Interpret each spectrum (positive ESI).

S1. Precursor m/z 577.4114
81.072 : 69 / 397.347 : 999 = C28H45O+ / 415.357 : 116 = C28H47O2+
ID: Likely formula C34H56O7 ([M+H]+, ion C34H57O7+). Likely class: Steroids and steroid derivatives. Estimated probability 0.92. tR 10.1 min.
Possible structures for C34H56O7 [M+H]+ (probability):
- CC(C)C(C)CCC(C)C1CCC2C3C(=O)C=C4CC(OC5OC(CO)C(O)C(O)C5O)CCC4(C)C3CCC12C (in silico): 0.11
- CC(C)C(C)CCC(C)C1CCC2C3CC=C4CC(OC5OC(CO)C(O)C(O)C5O)CCC4(C)C3C(=O)CC12C: 0.04
- something else: 0.85

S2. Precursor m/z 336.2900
81.071 : 592 = C6H9+ / 83.086 : 559 = C6H11+ / 95.086 : 617 = C7H11+ / 97.102 : 487 = C7H13+
109.102 : 411 = C8H13+ / 121.101 : 291 = C9H13+ / 133.101 : 352 = C10H13+ / 245.226 : 557 = C18H29+ (loss of C3H9NO2)
263.237 : 367 = C18H31O+ (loss of C3H7NO) / 336.290 : 999 = C21H38NO2+ (precursor)
ID: Composition C21H38NO2+; not identified further. Estimated probability 0.98. tR 10.1 min.

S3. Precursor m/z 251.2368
81.071 : 450 = C6H9+ / 83.086 : 358 = C6H11+ / 95.086 : 519 = C7H11+ / 97.102 : 357 = C7H13+
109.102 : 284 = C8H13+ / 121.102 : 509 = C9H13+ / 135.117 : 497 = C10H15+ / 149.133 : 323 = C11H17+
233.227 : 686 = C17H29+ (loss of H2O) / 251.237 : 999 = C17H31O+ (precursor)
ID: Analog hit: FA 14:1 | [M+H-H2O]+ | delta +42.0470 | +C3H6. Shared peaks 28, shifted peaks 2. That gives C17H31O+. Suggests C3H6 more (longer chain). tR 10.2 min.

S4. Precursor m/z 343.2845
81.071 : 244 = C6H9+ / 93.071 : 118 = C7H9+ / 95.086 : 254 = C7H11+ / 97.102 : 999 = C7H13+
121.102 : 322 = C9H13+ / 129.128 : 261 = C8H17O+ / 139.112 : 323 = C9H15O+ / 217.144 : 231 = C11H21O4+
261.222 : 131 = C18H29O+ (loss of C2H10O3) / 279.232 : 494 = C18H31O2+ (loss of C2H8O2)
ID: Likely formula C20H38O4 ([M+H]+, ion C20H39O4+). Estimated probability 0.98. tR 10.2 min.

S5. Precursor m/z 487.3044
81.071 : 151 = C6H9+ / 95.086 : 183 = C7H11+ / 107.086 : 104 = C8H11+ / 109.102 : 140 = C8H13+
121.102 : 89 = C9H13+ / 123.117 : 78 = C9H15+ / 135.117 : 79 = C10H15+ / 197.081 : 999 = C10H13O4+
231.101 : 70 = C14H15O3+ / 237.112 : 69 = C13H17O4+
ID: Composition C29H43O6+; not identified further. Estimated probability 1.00. tR 10.2 min.

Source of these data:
Organism: Mus musculus
Instrument: Q Exactive
Preparation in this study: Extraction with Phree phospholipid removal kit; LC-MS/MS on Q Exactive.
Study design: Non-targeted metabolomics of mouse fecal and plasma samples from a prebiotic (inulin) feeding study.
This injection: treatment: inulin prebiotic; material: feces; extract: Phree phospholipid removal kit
Project: Plasma and Fecal Samples
Accession: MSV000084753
